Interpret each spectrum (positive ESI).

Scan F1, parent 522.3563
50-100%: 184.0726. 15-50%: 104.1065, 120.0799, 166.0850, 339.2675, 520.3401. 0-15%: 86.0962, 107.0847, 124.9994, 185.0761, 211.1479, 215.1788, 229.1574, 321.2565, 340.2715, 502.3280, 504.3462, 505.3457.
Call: Fragment formulas: 184.0726 C5H15NO4P+, 166.0850 C9H12NO2+. Lipid: LPC 18:1 (C26H52NO7P, [M+H]+). RT = 6.4 min

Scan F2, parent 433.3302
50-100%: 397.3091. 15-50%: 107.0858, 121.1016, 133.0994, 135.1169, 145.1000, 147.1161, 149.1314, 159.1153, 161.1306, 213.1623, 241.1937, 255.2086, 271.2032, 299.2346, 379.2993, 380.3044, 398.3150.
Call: Assigned ions: 397.3091 C27H41O2+, 159.1153 C12H15+. Ion formula C27H45O4+; adduct and structure open. Likely class: Steroids and steroid derivatives. RT = 6.6 min

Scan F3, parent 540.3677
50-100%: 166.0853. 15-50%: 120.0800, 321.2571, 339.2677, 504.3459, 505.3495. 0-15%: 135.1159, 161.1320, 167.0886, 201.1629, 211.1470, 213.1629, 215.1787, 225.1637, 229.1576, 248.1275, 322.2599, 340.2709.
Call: Diagnostic: 120.0800 phenylalanine immonium. C33H49NO5, seen as [M+H]+. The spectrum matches Phe-DCA, CC(CCC(=O)NC(Cc1ccccc1)C(=O)O)C1CCC2C3CCC4CC(O)CCC4(C)C3CC(O)C12C (MSI level 2). Ambiguous: Phenylalanine conjugated chenodeoxycholic acid (CC(CCC(=O)NC(Cc1ccccc1)C(=O)O)C1CCC2C3C(O)CC4CC(O)CCC4(C)C3CCC12C) fits too. RT = 6.4 min

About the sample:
Organism: Acinonyx jubatus
Instrument: maXis
Preparation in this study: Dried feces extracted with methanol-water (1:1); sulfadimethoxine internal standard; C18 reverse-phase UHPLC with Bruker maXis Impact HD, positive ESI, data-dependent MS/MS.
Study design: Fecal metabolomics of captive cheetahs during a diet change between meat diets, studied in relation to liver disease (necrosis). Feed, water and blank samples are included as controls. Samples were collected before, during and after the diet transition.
Run details: health: healthy; material: feces; time: DAY 46; method: C18 positive ESI maXis
Study: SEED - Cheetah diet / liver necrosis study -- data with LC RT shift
